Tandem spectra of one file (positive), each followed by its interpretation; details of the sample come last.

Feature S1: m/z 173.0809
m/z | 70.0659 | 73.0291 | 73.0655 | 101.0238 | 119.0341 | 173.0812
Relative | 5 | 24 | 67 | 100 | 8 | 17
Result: The ion is C8H13O4+. (p = 1.00). Retention 8.0 min.
Fragment ions: 73.0291: C3H5O2+ loss of C5H8O2; 73.0655: C4H9O+ loss of C4H4O3; 101.0238: C4H5O3+ loss of C4H8O; 119.0341: C4H7O4+ loss of C4H6; 173.0812: precursor
Candidates, with the chance of each: 8% 1,6-dioxecane-2,5-dione, O=C1CCC(=O)OCCCCO1 as [M+H]+; 5% 4-(4-hydroxybutoxy)-4-oxobutanoic acid, O=C(O)CCC(=O)OCCCCO as [M+H-H2O]+; 87% other

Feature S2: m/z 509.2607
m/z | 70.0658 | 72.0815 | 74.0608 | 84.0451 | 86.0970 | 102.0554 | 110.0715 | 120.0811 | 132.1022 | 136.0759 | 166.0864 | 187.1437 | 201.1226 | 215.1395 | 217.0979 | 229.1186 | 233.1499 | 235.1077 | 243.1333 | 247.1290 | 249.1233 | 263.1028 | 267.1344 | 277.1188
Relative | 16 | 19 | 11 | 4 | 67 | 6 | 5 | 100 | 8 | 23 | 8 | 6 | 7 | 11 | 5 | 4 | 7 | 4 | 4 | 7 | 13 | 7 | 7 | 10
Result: Ion C24H37N4O8+, likely [M+H]+ of C24H36N4O8; structure open. (p = 0.91). Retention 8.1 min.
Fragment ions: 70.0658: C4H8N+; 72.0815: C4H10N+; 74.0608: C3H8NO+; 84.0451: C4H6NO+; 86.0970: C5H12N+; 102.0554: C4H8NO2+; 110.0715: C5H8N3+; 120.0811: C8H10N+; 132.1022: C6H14NO2+; 136.0759: C8H10NO+; 166.0864: C9H12NO2+; 187.1437: C9H19N2O2+; 215.1395: C10H19N2O3+; 217.0979: C12H13N2O2+; 229.1186: C10H17N2O4+; 233.1499: C10H21N2O4+; 235.1077: C12H15N2O3+; 247.1290: C10H19N2O5+; 249.1233: C13H17N2O3+; 263.1028: C13H15N2O4+; 267.1344: C13H19N2O4+; 277.1188: C14H17N2O4+

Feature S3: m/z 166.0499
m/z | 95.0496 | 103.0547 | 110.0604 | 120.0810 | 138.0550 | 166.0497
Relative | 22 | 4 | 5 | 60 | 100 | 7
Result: The ion is C8H8NO3+. (p = 0.99). Retention 8.1 min.
Fragment ions: 95.0496: C6H7O+ loss of C2HNO2; 110.0604: C6H8NO+ loss of C2O2; 138.0550: C7H8NO2+ loss of CO; 166.0497: precursor
Candidates for C8H7NO3 [M+H]+, with the chance of each: 21% 2-(1-methyl-6-oxo-3-pyridinyl)-2-oxoacetaldehyde, Cn1cc(C(=O)C=O)ccc1=O; 4% 5-Pyridoxolactone, Cc1ncc2c(c1O)COC2=O; 75% other

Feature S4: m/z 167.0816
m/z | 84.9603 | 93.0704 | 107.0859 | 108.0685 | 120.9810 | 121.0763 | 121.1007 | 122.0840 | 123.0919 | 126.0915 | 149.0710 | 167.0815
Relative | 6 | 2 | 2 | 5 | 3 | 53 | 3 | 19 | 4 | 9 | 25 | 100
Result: Ion C8H11N2O2+, likely [M+H]+ of C8H10N2O2; structure open. (p = 0.97). Retention 8.1 min.
Fragment ions: 93.0704: C7H9+ loss of CH2N2O2; 108.0685: C6H8N2+•; 121.0763: C7H9N2+ loss of CH2O2; 122.0840: C7H10N2+•; 123.0919: C7H11N2+ loss of CO2; 149.0710: C8H9N2O+ loss of H2O; 167.0815: precursor

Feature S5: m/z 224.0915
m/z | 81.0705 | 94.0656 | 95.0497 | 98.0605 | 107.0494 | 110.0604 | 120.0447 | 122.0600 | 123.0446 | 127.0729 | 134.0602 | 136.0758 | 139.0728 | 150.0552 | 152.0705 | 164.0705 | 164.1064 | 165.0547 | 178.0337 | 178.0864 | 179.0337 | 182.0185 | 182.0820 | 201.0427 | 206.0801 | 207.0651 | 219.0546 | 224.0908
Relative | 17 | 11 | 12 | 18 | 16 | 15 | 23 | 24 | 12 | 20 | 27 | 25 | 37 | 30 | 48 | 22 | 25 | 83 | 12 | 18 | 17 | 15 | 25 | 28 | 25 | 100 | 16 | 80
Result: Ion C11H14NO4+, likely [M+H]+ of C11H13NO4; structure open. (p = 0.75). Retention 8.2 min.
Fragment ions: 81.0705: C6H9+ loss of C5H5NO4; 94.0656: C6H8N+ loss of C5H6O4; 95.0497: C6H7O+ loss of C5H7NO3; 98.0605: C5H8NO+ loss of C6H6O3; 107.0494: C7H7O+ loss of C4H7NO3; 110.0604: C6H8NO+ loss of C5H6O3; 120.0447: C7H6NO+ loss of C4H8O3; 122.0600: C7H8NO+ loss of C4H6O3; 123.0446: C7H7O2+ loss of C4H7NO2; 134.0602: C8H8NO+ loss of C3H6O3; 136.0758: C8H10NO+ loss of C3H4O3; 150.0552: C8H8NO2+ loss of C3H6O2; 152.0705: C8H10NO2+ loss of C3H4O2; 164.0705: C9H10NO2+ loss of C2H4O2; 165.0547: C9H9O3+ loss of C2H5NO; 178.0864: C10H12NO2+ loss of CH2O2; 179.0337: C9H7O4+ loss of C2H7N; 182.0820: C9H12NO3+ loss of C2H2O; 207.0651: C11H11O4+ loss of NH3; 224.0908: precursor

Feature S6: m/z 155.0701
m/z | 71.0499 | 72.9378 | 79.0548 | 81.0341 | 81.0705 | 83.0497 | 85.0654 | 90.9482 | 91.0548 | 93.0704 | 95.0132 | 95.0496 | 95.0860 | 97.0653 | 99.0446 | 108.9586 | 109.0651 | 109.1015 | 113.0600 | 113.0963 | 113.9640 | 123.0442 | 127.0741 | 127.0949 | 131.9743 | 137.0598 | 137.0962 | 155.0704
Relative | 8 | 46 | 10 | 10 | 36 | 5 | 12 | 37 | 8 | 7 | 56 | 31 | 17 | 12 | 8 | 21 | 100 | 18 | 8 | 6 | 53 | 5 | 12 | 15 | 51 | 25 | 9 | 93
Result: The ion is C8H11O3+. (p = 0.97). Retention 8.3 min.
Fragment ions: 71.0499: C4H7O+ loss of C4H4O2; 79.0548: C6H7+ loss of C2H4O3; 81.0341: C5H5O+ loss of C3H6O2; 81.0705: C6H9+ loss of C2H2O3; 83.0497: C5H7O+ loss of C3H4O2; 85.0654: C5H9O+ loss of C3H2O2; 91.0548: C7H7+ loss of CH2O2 + H2O; 93.0704: C7H9+ loss of CH2O3; 95.0132: C5H3O2+ loss of C3H8O; 95.0496: C6H7O+ loss of C2H4O2; 97.0653: C6H9O+ loss of C2H2O2; 99.0446: C5H7O2+ loss of C3H4O; 109.0651: C7H9O+ loss of CH2O2; 113.0600: C6H9O2+ loss of C2H2O; 123.0442: C7H7O2+ loss of CH4O; 137.0598: C8H9O2+ loss of H2O; 155.0704: precursor

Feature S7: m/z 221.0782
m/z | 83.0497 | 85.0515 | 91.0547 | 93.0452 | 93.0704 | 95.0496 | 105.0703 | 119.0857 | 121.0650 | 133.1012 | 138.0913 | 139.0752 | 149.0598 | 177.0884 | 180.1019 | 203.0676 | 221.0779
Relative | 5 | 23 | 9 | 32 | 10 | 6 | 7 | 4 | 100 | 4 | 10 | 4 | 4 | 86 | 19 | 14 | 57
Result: The ion is C10H14NaO4+. Another ion of the same compound would help confirm this. (p = 0.95). Retention 8.3 min.
Fragment ions: 83.0497: C5H7O+ loss of C5H7NaO3; 91.0547: C7H7+ loss of C3H7NaO4; 93.0704: C7H9+ loss of C3H5NaO4; 105.0703: C8H9+ loss of C2H5NaO4; 119.0857: C9H11+ loss of CH3NaO4; 121.0650: C8H9O+ loss of C2H5NaO3; 139.0752: C8H11O2+ loss of C2H3NaO2; 149.0598: C9H9O2+ loss of CH5NaO2; 177.0884: C9H14NaO2+ loss of CO2; 203.0676: C10H12NaO3+ loss of H2O; 221.0779: precursor

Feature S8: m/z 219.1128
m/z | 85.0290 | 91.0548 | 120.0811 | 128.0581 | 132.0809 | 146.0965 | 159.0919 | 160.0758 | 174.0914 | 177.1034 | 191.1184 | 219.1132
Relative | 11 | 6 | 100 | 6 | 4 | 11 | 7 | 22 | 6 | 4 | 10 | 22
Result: Ion C12H15N2O2+, likely [M+H]+ of C12H14N2O2; structure open. Likely class: Carboxylic acids and derivatives. (p = 0.91). Retention 8.3 min.
Fragment ions: 85.0290: C4H5O2+ loss of C8H10N2; 91.0548: C7H7+ loss of C5H8N2O2; 120.0811: C8H10N+ loss of C4H5NO2; 132.0809: C9H10N+ loss of C3H5NO2; 146.0965: C10H12N+ loss of C2H3NO2; 159.0919: C10H11N2+ loss of C2H4O2; 160.0758: C10H10NO+ loss of C2H5NO; 174.0914: C11H12NO+ loss of CH3NO; 177.1034: C10H13N2O+ loss of C2H2O; 191.1184: C11H15N2O+ loss of CO; 219.1132: precursor
Candidates for C12H14N2O2 [M+H]+, with the chance of each: 45% Cyclo(L-Phe-Ala), CC1NC(=O)C(Cc2ccccc2)NC1=O; 55% other

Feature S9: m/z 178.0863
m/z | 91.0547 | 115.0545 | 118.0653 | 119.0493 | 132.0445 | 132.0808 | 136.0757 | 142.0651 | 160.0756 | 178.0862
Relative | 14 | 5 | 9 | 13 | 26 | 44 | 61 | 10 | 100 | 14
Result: Ion C10H12NO2+, likely [M+H]+ of C10H11NO2; structure open. (p = 0.87). Retention 8.4 min.
Fragment ions: 91.0547: C7H7+ loss of C3H5NO2; 115.0545: C9H7+ loss of CH5NO2; 118.0653: C8H8N+ loss of C2H4O2; 119.0493: C8H7O+ loss of C2H5NO; 132.0445: C8H6NO+ loss of C2H6O; 132.0808: C9H10N+ loss of CH2O2; 136.0757: C8H10NO+ loss of C2H2O; 142.0651: C10H8N+ loss of 2 H2O; 160.0756: C10H10NO+ loss of H2O; 178.0862: precursor
Candidates for C10H11NO2 [M+H]+, with the chance of each: 9% 3-(2-hydroxyethyl)-1,3-dihydroindol-2-one, O=C1Nc2ccccc2C1CCO; 8% 3-hydroxy-1,3,4,5-tetrahydro-1-benzazepin-2-one, O=C1Nc2ccccc2CCC1O; 4% 3a-Hydroxyfuroindoline, OC12CCOC1Nc1ccccc12; 3% CC1c2ccccc2NC(=O)C1O (in silico); 76% other

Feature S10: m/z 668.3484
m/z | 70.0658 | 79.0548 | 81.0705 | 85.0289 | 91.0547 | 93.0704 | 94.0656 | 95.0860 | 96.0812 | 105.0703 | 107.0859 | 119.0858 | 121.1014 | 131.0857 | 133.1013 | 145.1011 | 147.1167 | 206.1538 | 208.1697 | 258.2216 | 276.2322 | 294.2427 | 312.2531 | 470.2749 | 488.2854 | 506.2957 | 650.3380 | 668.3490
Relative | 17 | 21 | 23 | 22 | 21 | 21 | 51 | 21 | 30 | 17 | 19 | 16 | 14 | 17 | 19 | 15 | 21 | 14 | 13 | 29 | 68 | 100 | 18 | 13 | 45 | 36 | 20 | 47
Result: Ion formula probably C30H54NO15+. (p = 0.61). Retention 8.4 min.
Fragment ions: 70.0658: C4H8N+; 79.0548: C6H7+; 81.0705: C6H9+; 85.0289: C4H5O2+; 91.0547: C7H7+; 93.0704: C7H9+; 94.0656: C6H8N+; 95.0860: C7H11+; 96.0812: C6H10N+; 105.0703: C8H9+; 107.0859: C8H11+; 119.0858: C9H11+; 121.1014: C9H13+; 131.0857: C10H11+; 133.1013: C10H13+; 145.1011: C11H13+; 147.1167: C11H15+; 206.1538: C13H20NO+; 208.1697: C13H22NO+; 258.2216: C18H28N+; 276.2322: C18H30NO+; 294.2427: C18H32NO2+; 312.2531: C18H34NO3+; 470.2749: C24H40NO8+ loss of C6H14O7; 488.2854: C24H42NO9+ loss of C6H12O6; 506.2957: C24H44NO10+ loss of C6H10O5; 650.3380: C30H52NO14+ loss of H2O; 668.3490: precursor

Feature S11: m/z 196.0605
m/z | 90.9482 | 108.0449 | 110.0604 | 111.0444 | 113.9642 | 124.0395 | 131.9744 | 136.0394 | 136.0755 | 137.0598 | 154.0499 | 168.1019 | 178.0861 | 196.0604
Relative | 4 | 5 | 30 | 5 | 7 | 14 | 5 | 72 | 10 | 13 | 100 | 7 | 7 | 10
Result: The ion is C9H10NO4+. (p = 1.00). Retention 8.4 min.
Fragment ions: 108.0449: C6H6NO+ loss of C3H4O3; 110.0604: C6H8NO+ loss of C3H2O3; 111.0444: C6H7O2+ loss of C3H3NO2; 124.0395: C6H6NO2+ loss of C3H4O2; 136.0394: C7H6NO2+ loss of C2H4O2; 137.0598: C8H9O2+ loss of CHNO2; 154.0499: C7H8NO3+ loss of C2H2O; 196.0604: precursor

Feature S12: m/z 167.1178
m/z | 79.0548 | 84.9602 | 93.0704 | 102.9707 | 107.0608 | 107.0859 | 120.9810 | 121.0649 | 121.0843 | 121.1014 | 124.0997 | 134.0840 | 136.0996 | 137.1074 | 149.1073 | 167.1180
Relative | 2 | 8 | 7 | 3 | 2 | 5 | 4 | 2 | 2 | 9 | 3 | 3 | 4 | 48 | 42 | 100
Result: The ion is C9H15N2O+. (p = 0.99). Retention 8.5 min.
Fragment ions: 79.0548: C6H7+ loss of C3H8N2O; 93.0704: C7H9+ loss of C2H6N2O; 107.0608: C6H7N2+ loss of C3H8O; 107.0859: C8H11+ loss of CH4N2O; 121.0649: C8H9O+ loss of CH6N2; 137.1074: C8H13N2+ loss of CH2O; 149.1073: C9H13N2+ loss of H2O; 167.1180: precursor

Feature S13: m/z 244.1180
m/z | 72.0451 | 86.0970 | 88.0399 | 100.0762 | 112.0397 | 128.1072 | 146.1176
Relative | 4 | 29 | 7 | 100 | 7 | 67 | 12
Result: The ion is C11H18NO5+. (p = 0.99). Retention 8.5 min.
Fragment ions: 72.0451: C3H6NO+ loss of C8H12O4; 86.0970: C5H12N+ loss of C6H6O5; 88.0399: C3H6NO2+ loss of C8H12O3; 100.0762: C5H10NO+ loss of C6H8O4; 112.0397: C5H6NO2+ loss of C6H12O3; 128.1072: C7H14NO+ loss of C4H4O4; 146.1176: C7H16NO2+ loss of C4H2O3

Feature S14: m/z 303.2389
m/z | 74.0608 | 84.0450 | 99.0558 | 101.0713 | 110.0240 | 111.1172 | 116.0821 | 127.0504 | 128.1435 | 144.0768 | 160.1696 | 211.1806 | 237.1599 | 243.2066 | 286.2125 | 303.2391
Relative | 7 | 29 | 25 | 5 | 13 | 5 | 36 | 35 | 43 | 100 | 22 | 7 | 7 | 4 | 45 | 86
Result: Ion formula probably C14H31N4O3+. (p = 0.64). Retention 8.5 min.
Fragment ions: 74.0608: C3H8NO+; 84.0450: C4H6NO+; 99.0558: C4H7N2O+; 101.0713: C4H9N2O+; 110.0240: C5H4NO2+ loss of C9H27N3O; 111.1172: C8H15+ loss of C6H16N4O3; 116.0821: C4H10N3O+ loss of C10H21NO2; 127.0504: C5H7N2O2+ loss of C9H24N2O; 128.1435: C8H18N+ loss of C6H13N3O3; 144.0768: C5H10N3O2+ loss of C9H21NO; 160.1696: C9H22NO+ loss of C5H9N3O2; 211.1806: C12H23N2O+ loss of C2H8N2O2; 243.2066: C13H27N2O2+ loss of CH4N2O; 286.2125: C14H28N3O3+ loss of NH3; 303.2391: precursor

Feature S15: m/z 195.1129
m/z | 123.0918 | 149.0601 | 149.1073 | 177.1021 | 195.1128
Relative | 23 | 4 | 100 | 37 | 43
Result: The ion is C10H15N2O2+. (p = 0.99). Retention 8.5 min.
Fragment ions: 123.0918: C7H11N2+ loss of C3H4O2; 149.0601: C9H9O2+ loss of CH6N2; 149.1073: C9H13N2+ loss of CH2O2; 177.1021: C10H13N2O+ loss of H2O; 195.1128: precursor
Candidates for C10H14N2O2 [M+H]+, with the chance of each: 11% 3-ethyl-4-(1H-imidazol-5-ylmethyl)oxolan-2-one, CCC1C(=O)OCC1Cc1cnc[nH]1; 7% Laccarin, CC(O)=C1C(O)=NC2C1=NCCC2C; 4% 3-(4,5,6,7-tetrahydro-1H-benzimidazol-2-yl)propanoic acid, O=C(O)CCc1nc2c([nH]1)CCCC2; 78% other

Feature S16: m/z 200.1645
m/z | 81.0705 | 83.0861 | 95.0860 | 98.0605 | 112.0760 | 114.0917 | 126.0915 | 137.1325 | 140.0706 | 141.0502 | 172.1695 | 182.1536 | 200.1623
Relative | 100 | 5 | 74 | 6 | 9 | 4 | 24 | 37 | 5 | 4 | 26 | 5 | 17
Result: The ion is C11H22NO2+. (p = 0.99). Retention 8.6 min.
Fragment ions: 81.0705: C6H9+ loss of C5H13NO2; 83.0861: C6H11+ loss of C5H11NO2; 95.0860: C7H11+ loss of C4H11NO2; 98.0605: C5H8NO+ loss of C6H14O; 112.0760: C6H10NO+ loss of C5H12O; 114.0917: C6H12NO+ loss of C5H10O; 126.0915: C7H12NO+ loss of C4H10O; 137.1325: C10H17+ loss of CH5NO2; 172.1695: C10H22NO+ loss of CO; 182.1536: C11H20NO+ loss of H2O

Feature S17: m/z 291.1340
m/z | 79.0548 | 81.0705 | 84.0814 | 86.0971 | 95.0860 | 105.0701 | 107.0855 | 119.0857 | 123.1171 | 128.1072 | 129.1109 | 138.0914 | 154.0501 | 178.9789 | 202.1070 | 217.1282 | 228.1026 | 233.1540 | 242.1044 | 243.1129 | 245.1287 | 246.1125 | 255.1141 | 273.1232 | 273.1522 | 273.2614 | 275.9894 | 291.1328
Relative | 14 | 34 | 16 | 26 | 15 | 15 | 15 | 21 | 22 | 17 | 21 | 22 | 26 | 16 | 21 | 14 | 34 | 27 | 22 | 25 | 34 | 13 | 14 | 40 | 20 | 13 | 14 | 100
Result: Ion C15H19N2O4+, likely [M+H]+ of C15H18N2O4; structure open. (p = 0.72). Retention 8.6 min.
Fragment ions: 79.0548: C6H7+; 81.0705: C6H9+; 84.0814: C5H10N+; 86.0971: C5H12N+; 95.0860: C7H11+ loss of C8H8N2O4; 105.0701: C8H9+ loss of C7H10N2O4; 107.0855: C8H11+ loss of C7H8N2O4; 119.0857: C9H11+ loss of C6H8N2O4; 123.1171: C9H15+ loss of C6H4N2O4; 128.1072: C7H14NO+ loss of C8H5NO3; 138.0914: C8H12NO+ loss of C7H7NO3; 154.0501: C7H8NO3+ loss of C8H11NO; 202.1070: C9H16NO4+ loss of C6H3N; 228.1026: C14H14NO2+ loss of CH5NO2; 243.1129: C14H15N2O2+ loss of CH4O2; 245.1287: C14H17N2O2+ loss of CH2O2; 246.1125: C14H16NO3+ loss of CH3NO; 255.1141: C15H15N2O2+ loss of 2 H2O; 273.1232: C15H17N2O3+ loss of H2O; 291.1328: precursor

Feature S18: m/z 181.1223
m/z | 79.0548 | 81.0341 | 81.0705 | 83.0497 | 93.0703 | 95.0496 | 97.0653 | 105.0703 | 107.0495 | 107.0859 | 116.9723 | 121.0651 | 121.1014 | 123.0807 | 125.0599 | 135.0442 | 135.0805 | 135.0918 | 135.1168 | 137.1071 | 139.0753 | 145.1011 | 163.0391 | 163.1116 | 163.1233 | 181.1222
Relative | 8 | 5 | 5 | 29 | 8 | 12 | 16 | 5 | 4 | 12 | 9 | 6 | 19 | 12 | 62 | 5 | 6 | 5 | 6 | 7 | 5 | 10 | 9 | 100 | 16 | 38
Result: The ion is C11H17O2+. (p = 1.00). Retention 8.6 min.
Fragment ions: 79.0548: C6H7+ loss of C5H10O2; 81.0341: C5H5O+ loss of C6H12O; 81.0705: C6H9+ loss of C5H8O2; 83.0497: C5H7O+ loss of C6H10O; 93.0703: C7H9+ loss of C4H8O2; 95.0496: C6H7O+ loss of C5H10O; 97.0653: C6H9O+ loss of C5H8O; 105.0703: C8H9+ loss of C3H8O2; 107.0495: C7H7O+ loss of C4H10O; 107.0859: C8H11+ loss of C3H6O2; 121.0651: C8H9O+ loss of C3H8O; 121.1014: C9H13+ loss of C2H4O2; 123.0807: C8H11O+ loss of C3H6O; 125.0599: C7H9O2+ loss of C4H8; 135.0805: C9H11O+ loss of C2H6O; 135.1168: C10H15+ loss of CH2O2; 139.0753: C8H11O2+ loss of C3H6; 145.1011: C11H13+ loss of 2 H2O; 163.1116: C11H15O+ loss of H2O; 181.1222: precursor

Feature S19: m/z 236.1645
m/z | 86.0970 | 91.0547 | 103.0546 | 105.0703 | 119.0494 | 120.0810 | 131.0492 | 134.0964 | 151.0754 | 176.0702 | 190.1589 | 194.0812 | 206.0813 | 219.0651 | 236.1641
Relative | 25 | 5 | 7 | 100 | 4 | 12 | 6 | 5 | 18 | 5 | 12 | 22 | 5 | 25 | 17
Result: Ion C14H22NO2+, likely [M+H]+ of C14H21NO2; structure open. (p = 0.96). Retention 8.7 min.
Fragment ions: 86.0970: C5H12N+ loss of C9H10O2; 91.0547: C7H7+ loss of C7H15NO2; 103.0546: C8H7+ loss of C6H15NO2; 105.0703: C8H9+ loss of C6H13NO2; 119.0494: C8H7O+ loss of C6H15NO; 120.0810: C8H10N+ loss of C6H12O2; 134.0964: C9H12N+ loss of C5H10O2; 151.0754: C9H11O2+ loss of C5H11N; 190.1589: C13H20N+ loss of CH2O2; 236.1641: precursor

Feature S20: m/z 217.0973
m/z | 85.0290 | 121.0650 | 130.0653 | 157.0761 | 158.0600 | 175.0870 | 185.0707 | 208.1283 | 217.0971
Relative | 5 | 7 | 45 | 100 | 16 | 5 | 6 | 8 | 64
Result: The ion is C12H13N2O2+. (p = 1.00). Retention 8.7 min.
Fragment ions: 85.0290: C4H5O2+ loss of C8H8N2; 121.0650: C8H9O+ loss of C4H4N2O; 130.0653: C9H8N+ loss of C3H5NO2; 157.0761: C10H9N2+ loss of C2H4O2; 158.0600: C10H8NO+ loss of C2H5NO; 175.0870: C10H11N2O+ loss of C2H2O; 185.0707: C11H9N2O+ loss of CH4O; 217.0971: precursor

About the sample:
The study covers: Fungi, Bacteria, Eukaryota
Preparation in this study: Sediment extracts analysed by UHPLC coupled to Q Exactive Orbitrap mass spectrometer.
Sample: method: UHPLC Q Exactive Orbitrap; material: ocean sediment
Data set: Ocean Sediments
Accession: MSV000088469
